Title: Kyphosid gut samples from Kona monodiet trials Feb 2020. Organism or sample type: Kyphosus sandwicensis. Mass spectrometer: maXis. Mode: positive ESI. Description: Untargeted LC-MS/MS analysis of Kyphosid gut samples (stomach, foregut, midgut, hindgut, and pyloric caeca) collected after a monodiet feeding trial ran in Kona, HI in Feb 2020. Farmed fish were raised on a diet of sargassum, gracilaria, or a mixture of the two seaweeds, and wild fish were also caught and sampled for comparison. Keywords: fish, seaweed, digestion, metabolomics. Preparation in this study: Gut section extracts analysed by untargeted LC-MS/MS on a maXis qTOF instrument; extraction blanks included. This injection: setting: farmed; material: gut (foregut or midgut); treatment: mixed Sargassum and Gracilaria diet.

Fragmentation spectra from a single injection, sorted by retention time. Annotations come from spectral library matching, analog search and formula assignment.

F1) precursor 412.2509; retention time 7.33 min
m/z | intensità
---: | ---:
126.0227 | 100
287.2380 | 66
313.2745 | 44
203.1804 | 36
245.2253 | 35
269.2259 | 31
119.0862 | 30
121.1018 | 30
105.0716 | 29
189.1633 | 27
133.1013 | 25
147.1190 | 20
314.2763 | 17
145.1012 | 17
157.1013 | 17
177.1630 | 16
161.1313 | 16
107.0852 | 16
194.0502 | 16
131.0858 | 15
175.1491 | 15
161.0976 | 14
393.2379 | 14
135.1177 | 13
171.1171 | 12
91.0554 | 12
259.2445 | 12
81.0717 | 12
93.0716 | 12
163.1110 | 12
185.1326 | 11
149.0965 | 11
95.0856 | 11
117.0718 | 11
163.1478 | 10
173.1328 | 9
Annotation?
Lipid FA 20:4 amide of taurine (C22H37NO4S, [M+H]+), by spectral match. Double-bond position and branching are not determined. Class: N-acyl amide.
Fragment ions: 287.2380 C20H31O+ loss of C2H7NO3S | 203.1804 C15H23+ | 189.1633 C14H21+ | 185.1326 C14H17+ | 175.1491 C13H19+ | 173.1328 C13H17+ | 171.1171 C13H15+ | 163.1478 C12H19+ | 157.1013 C12H13+ | 149.0965 C10H13O+ | 145.1012 C11H13+ | 135.1177 C10H15+ | 133.1013 C10H13+ | 131.0858 C10H11+ | 126.0227 C2H8NO3S+ | 121.1018 C9H13+ | 119.0862 C9H11+ | 107.0852 C8H11+ | 95.0856 C7H11+ | 91.0554 C7H7+

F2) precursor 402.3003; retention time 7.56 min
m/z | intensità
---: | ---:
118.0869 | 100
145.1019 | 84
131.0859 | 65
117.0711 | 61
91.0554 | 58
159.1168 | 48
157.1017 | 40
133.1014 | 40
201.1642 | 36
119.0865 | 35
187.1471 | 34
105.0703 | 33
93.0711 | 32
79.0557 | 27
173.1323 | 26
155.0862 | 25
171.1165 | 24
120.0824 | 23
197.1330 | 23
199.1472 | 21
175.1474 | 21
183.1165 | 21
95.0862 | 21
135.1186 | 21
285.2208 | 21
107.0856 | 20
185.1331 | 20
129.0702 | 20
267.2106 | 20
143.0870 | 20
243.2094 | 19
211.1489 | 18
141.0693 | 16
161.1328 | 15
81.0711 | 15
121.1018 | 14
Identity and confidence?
C25H39NO3, seen as [M+H]+: FA 20:5 amide of valine. Belongs to N-acyl amide.
Fragment ions: 267.2106 C20H27+ loss of C5H13NO3 | 211.1489 C16H19+ loss of C9H21NO3 | 201.1642 C15H21+ | 197.1330 C15H17+ | 185.1331 C14H17+ | 183.1165 C14H15+ | 173.1323 C13H17+ | 171.1165 C13H15+ | 161.1328 C12H17+ | 159.1168 C12H15+ | 157.1017 C12H13+ | 155.0862 C12H11+ | 145.1019 C11H13+ | 141.0693 C11H9+ | 133.1014 C10H13+ | 131.0859 C10H11+ | 129.0702 C10H9+ | 121.1018 C9H13+ | 119.0865 C9H11+ | 118.0869 C5H12NO2+ | 117.0711 C9H9+ | 107.0856 C8H11+ | 105.0703 C8H9+ | 95.0862 C7H11+ | 91.0554 C7H7+

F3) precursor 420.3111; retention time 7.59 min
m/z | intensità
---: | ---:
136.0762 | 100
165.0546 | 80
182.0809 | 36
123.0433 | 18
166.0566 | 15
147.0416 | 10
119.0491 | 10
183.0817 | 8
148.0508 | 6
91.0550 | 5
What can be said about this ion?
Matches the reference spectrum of Tyr-C16:0. Formula C25H41NO4, ion [M+H]+, structure CCCCCCCCCCCCCCCC(=O)NC(Cc1ccc(O)cc1)C(=O)O. Chain, branch and double-bond positions are not determined. (Carboxylic acids and derivatives).
Fragment ions: 182.0809 C9H12NO3+ | 165.0546 C9H9O3+ | 136.0762 C8H10NO+ | 119.0491 C8H7O+ | 91.0550 C7H7+

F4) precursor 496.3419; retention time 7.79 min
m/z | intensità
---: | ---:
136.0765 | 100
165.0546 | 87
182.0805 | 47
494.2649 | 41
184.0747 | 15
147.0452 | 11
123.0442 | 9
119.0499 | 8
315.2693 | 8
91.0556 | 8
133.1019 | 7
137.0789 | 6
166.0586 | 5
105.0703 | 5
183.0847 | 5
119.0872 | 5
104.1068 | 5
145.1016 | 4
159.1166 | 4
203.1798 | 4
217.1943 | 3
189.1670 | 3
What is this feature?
Likely formula C31H45NO4 ([M+H]+, ion C31H46NO4+). Class: Carboxylic acids and derivatives.
Fragment ions: 315.2693 C22H35O+ loss of C9H11NO3 | 165.0546 C9H9O3+ | 159.1166 C12H15+ | 147.0452 C9H7O2+ | 145.1016 C11H13+ | 136.0765 C8H10NO+ | 133.1019 C10H13+ | 123.0442 C7H7O2+ | 119.0499 C8H7O+ | 105.0703 C8H9+ | 104.1068 C5H14NO+

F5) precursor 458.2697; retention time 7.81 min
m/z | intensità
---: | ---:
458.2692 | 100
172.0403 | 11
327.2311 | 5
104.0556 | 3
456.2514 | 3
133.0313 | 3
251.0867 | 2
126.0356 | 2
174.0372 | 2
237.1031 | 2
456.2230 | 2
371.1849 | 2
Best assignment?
Composition C25H41NNaO3S+; not identified further. Class: Carboxylic acids and derivatives.
Fragment ions: 458.2692 C25H41NNaO3S+ precursor | 327.2311 C20H32NaO2+ loss of C5H9NOS | 174.0372 C10H8NS+ | 133.0313 C5H9O2S+ | 126.0356 C4H9NNaS+

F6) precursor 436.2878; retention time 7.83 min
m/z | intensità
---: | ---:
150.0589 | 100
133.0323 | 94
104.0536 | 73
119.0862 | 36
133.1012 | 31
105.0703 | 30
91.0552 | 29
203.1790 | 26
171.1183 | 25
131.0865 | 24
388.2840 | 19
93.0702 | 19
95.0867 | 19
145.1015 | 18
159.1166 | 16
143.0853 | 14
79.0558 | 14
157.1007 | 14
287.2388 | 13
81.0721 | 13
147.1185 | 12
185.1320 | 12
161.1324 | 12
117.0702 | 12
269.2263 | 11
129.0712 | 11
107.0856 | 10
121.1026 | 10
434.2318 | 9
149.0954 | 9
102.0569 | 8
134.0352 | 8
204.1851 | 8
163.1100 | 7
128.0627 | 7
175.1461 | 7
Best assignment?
Likely formula C25H41NO3S ([M+H]+, ion C25H42NO3S+). Class: Carboxylic acids and derivatives.
Fragment ions: 269.2263 C20H29+ loss of C5H13NO3S | 203.1790 C15H23+ | 185.1320 C14H17+ | 161.1324 C12H17+ | 159.1166 C12H15+ | 157.1007 C12H13+ | 150.0589 C5H12NO2S+ | 145.1015 C11H13+ | 143.0853 C11H11+ | 133.1012 C10H13+ | 133.0323 C5H9O2S+ | 131.0865 C10H11+ | 119.0862 C9H11+ | 117.0702 C9H9+ | 107.0856 C8H11+ | 105.0703 C8H9+ | 104.0536 C4H10NS+ | 95.0867 C7H11+ | 93.0702 C7H9+ | 91.0552 C7H7+

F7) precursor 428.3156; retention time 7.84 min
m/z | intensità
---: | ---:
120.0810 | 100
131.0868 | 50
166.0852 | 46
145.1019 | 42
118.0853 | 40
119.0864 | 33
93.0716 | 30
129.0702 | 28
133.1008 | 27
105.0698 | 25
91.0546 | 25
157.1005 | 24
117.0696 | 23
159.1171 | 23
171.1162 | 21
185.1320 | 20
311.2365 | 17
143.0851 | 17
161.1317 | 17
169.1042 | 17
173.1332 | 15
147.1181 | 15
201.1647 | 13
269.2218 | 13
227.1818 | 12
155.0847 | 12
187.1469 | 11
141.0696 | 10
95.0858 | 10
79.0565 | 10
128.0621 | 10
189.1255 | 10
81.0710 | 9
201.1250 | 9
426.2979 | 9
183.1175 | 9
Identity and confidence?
Composition C27H42NO3+; not identified further.
Fragment ions: 201.1647 C15H21+ | 185.1320 C14H17+ | 183.1175 C14H15+ | 173.1332 C13H17+ | 171.1162 C13H15+ | 159.1171 C12H15+ | 147.1181 C11H15+ | 145.1019 C11H13+ | 143.0851 C11H11+ | 141.0696 C11H9+ | 133.1008 C10H13+ | 131.0868 C10H11+ | 129.0702 C10H9+ | 120.0810 C8H10N+ | 119.0864 C9H11+ | 117.0696 C9H9+ | 105.0698 C8H9+ | 95.0858 C7H11+ | 91.0546 C7H7+ | 81.0710 C6H9+

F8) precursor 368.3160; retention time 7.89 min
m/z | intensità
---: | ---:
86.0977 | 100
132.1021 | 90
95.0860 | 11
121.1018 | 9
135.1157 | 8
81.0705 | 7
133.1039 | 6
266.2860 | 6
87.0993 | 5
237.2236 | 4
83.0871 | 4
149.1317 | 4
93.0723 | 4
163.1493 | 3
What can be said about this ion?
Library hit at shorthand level: FA 16:1 amide of leucine | C22H41NO3 | [M+H]+. Compound class: N-acyl amide.
Fragment ions: 163.1493 C12H19+ | 132.1021 C6H14NO2+ | 121.1018 C9H13+ | 95.0860 C7H11+ | 81.0705 C6H9+

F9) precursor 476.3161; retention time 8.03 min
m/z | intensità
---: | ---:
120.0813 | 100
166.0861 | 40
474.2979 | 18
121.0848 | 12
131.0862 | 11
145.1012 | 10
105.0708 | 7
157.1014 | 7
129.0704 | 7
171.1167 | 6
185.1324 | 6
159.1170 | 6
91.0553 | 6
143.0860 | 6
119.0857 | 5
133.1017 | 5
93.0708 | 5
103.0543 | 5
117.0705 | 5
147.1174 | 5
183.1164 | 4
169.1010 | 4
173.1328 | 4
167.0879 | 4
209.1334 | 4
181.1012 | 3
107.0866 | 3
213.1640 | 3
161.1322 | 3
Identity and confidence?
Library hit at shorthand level: FA 22:6 amide of phenylalanine | C31H41NO3 | [M+H]+. Class: N-acyl amide.
Fragment ions: 213.1640 C16H21+ | 209.1334 C16H17+ | 185.1324 C14H17+ | 183.1164 C14H15+ | 181.1012 C14H13+ | 173.1328 C13H17+ | 171.1167 C13H15+ | 169.1010 C13H13+ | 166.0861 C9H12NO2+ | 161.1322 C12H17+ | 159.1170 C12H15+ | 157.1014 C12H13+ | 147.1174 C11H15+ | 145.1012 C11H13+ | 143.0860 C11H11+ | 133.1017 C10H13+ | 131.0862 C10H11+ | 129.0704 C10H9+ | 120.0813 C8H10N+ | 119.0857 C9H11+ | 117.0705 C9H9+ | 107.0866 C8H11+ | 105.0708 C8H9+ | 103.0543 C8H7+ | 93.0708 C7H9+ | 91.0553 C7H7+

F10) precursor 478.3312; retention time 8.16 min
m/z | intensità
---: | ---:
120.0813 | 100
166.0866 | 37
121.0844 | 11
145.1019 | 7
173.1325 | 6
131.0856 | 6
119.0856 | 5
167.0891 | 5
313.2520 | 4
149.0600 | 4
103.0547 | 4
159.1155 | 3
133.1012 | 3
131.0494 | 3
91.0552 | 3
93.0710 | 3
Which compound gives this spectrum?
C31H43NO3, seen as [M+H]+: FA 22:5 amide of phenylalanine. (N-acyl amide).
Fragment ions: 173.1325 C13H17+ | 166.0866 C9H12NO2+ | 149.0600 C9H9O2+ | 145.1019 C11H13+ | 133.1012 C10H13+ | 131.0856 C10H11+ | 131.0494 C9H7O+ | 120.0813 C8H10N+ | 119.0856 C9H11+ | 103.0547 C8H7+ | 93.0710 C7H9+ | 91.0552 C7H7+

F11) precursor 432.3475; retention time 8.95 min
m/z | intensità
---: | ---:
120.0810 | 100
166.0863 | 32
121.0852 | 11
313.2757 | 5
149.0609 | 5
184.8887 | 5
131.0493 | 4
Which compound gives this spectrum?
Level 2: C27H45NO3 | [M+H]+ | C(C)CCCCCCCCCCCCCCCC(=O)NC(Cc1ccccc1)C(=O)O Branching and double-bond position are not determined by this spectrum.
Fragment ions: 166.0863 C9H12NO2+ | 149.0609 C9H9O2+ | 131.0493 C9H7O+ | 120.0810 C8H10N+

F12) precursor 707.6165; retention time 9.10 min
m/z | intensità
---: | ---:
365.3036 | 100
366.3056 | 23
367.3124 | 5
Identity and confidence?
Composition C42H84NaO6+; not identified further.
Fragment ions: 365.3036 C21H42NaO3+

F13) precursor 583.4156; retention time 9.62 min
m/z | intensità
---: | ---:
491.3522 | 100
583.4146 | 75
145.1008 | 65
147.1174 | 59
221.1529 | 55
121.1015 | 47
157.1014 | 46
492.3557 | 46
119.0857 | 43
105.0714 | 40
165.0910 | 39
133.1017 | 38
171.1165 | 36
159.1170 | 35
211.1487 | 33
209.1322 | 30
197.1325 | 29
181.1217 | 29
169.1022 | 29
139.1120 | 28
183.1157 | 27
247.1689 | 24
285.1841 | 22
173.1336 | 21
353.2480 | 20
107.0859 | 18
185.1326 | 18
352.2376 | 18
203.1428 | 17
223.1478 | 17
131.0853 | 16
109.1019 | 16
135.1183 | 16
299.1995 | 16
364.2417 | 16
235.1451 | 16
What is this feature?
Likely formula C40H54O3 ([M+H]+, ion C40H55O3+). Class: Prenol lipids.
Possible structures for C40H54O3 [M+H]+ (probability): 14% Cyclodiadinoxanthin, CC(C#CC1=C(C)CC(O)CC1(C)C)=CC=CC(C)=CC=CC=C(C)C=CC=C(C)C=CC12OC(CC1(C)C)CC2(C)O | 10% 7,8-Didehydrodeepoxysalmoxanthin/ Gobiusxanthin, CC(C#CC1=C(C)CC(O)CC1(C)C)=CC=CC(C)=CC=CC=C(C)C=CC=C(C)C=CC1(O)C(C)=CC(O)CC1(C)C | 6% fritschiellaxanthin, CC(C=CC=C(C)C=CC1=C(C)C(=O)C(O)CC1(C)C)=CC=CC=C(C)C=CC=C(C)C=CC1C(C)=CC(O)CC1(C)C | 70% none of these
Fragment ions: 583.4146 C40H55O3+ precursor | 491.3522 C33H47O3+ loss of C7H8 | 364.2417 C25H32O2+• | 353.2480 C24H33O2+ | 247.1689 C16H23O2+ | 223.1478 C17H19+ | 211.1487 C16H19+ | 209.1322 C16H17+ | 203.1428 C14H19O+ | 197.1325 C15H17+ | 185.1326 C14H17+ | 181.1217 C11H17O2+ | 173.1336 C13H17+ | 171.1165 C13H15+ | 169.1022 C13H13+ | 165.0910 C10H13O2+ | 159.1170 C12H15+ | 157.1014 C12H13+ | 147.1174 C11H15+ | 145.1008 C11H13+ | 139.1120 C9H15O+ | 133.1017 C10H13+ | 131.0853 C10H11+ | 121.1015 C9H13+ | 119.0857 C9H11+ | 109.1019 C8H13+ | 107.0859 C8H11+

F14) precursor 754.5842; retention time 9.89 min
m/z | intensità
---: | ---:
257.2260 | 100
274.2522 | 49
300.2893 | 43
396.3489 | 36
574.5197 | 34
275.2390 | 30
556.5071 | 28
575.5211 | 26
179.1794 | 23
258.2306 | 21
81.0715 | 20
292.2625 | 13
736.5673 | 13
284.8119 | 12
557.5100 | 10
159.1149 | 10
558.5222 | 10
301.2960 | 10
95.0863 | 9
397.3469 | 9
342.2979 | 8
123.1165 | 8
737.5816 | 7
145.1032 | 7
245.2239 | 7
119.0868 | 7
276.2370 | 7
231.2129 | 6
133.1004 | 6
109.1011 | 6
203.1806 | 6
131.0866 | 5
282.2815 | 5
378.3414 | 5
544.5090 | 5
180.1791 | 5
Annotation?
Likely formula C43H79NO9 ([M+H]+, ion C43H80NO9+). Class: Sphingolipids.
Fragment ions: 575.5211 C41H67O+ loss of C2H13NO8 | 574.5197 C37H68NO3+ loss of C6H12O6 | 544.5090 C36H66NO2+ | 397.3469 C28H45O+ | 396.3489 C24H46NO3+ | 300.2893 C18H38NO2+ | 257.2260 C19H29+ | 203.1806 C15H23+ | 179.1794 C13H23+ | 131.0866 C10H11+ | 123.1165 C9H15+ | 109.1011 C8H13+ | 95.0863 C7H11+

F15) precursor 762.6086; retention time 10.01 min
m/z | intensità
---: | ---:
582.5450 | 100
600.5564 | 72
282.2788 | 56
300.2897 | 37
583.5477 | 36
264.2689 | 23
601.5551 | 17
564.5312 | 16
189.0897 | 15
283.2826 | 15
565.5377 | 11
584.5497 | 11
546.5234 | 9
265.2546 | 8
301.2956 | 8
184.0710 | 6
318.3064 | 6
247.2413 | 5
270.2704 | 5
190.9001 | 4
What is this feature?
Likely formula C42H83NO10 ([M+H]+, ion C42H84NO10+). Class: Sphingolipids.
Fragment ions: 601.5551 C40H73O3+ loss of C2H11NO7 | 600.5564 C36H74NO5+ loss of C6H10O5 | 582.5450 C36H72NO4+ loss of C6H12O6 | 300.2897 C18H38NO2+ | 282.2788 C18H36NO+ | 264.2689 C18H34N+

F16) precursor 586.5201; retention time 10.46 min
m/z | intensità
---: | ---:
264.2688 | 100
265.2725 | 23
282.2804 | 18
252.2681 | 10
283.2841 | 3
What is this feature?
Likely formula C38H67NO3 ([M+H]+, ion C38H68NO3+). Class: Sphingolipids.
Fragment ions: 282.2804 C18H36NO+ | 264.2688 C18H34N+

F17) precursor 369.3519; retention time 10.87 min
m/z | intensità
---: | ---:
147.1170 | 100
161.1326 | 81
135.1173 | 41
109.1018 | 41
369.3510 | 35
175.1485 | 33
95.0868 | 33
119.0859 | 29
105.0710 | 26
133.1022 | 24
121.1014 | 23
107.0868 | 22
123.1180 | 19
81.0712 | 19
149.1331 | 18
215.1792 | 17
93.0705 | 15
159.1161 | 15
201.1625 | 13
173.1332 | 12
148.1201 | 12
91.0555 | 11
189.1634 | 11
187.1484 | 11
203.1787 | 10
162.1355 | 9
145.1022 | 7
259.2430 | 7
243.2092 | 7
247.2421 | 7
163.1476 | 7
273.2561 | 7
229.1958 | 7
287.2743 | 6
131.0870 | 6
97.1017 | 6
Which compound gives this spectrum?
Composition C27H45+; not identified further. Class: Steroids and steroid derivatives.
Fragment ions: 369.3510 C27H45+ precursor | 287.2743 C21H35+ loss of C6H10 | 259.2430 C19H31+ loss of C8H14 | 247.2421 C18H31+ loss of C9H14 | 229.1958 C17H25+ loss of C10H20 | 215.1792 C16H23+ loss of C11H22 | 189.1634 C14H21+ loss of C13H24 | 187.1484 C14H19+ loss of C13H26 | 175.1485 C13H19+ loss of C14H26 | 173.1332 C13H17+ loss of C14H28 | 163.1476 C12H19+ | 161.1326 C12H17+ | 149.1331 C11H17+ | 147.1170 C11H15+ | 145.1022 C11H13+ | 135.1173 C10H15+ | 133.1022 C10H13+ | 123.1180 C9H15+ | 121.1014 C9H13+ | 119.0859 C9H11+ | 109.1018 C8H13+ | 105.0710 C8H9+ | 97.1017 C7H13+ | 93.0705 C7H9+

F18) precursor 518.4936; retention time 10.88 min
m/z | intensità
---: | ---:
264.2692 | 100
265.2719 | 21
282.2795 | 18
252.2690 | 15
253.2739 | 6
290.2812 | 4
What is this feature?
Level 3: Cer 18:1;O2/16:1 | C34H65NO3 | [M+H-H2O]+.
Fragment ions: 282.2795 C18H36NO+ | 264.2692 C18H34N+ | 252.2690 C17H34N+
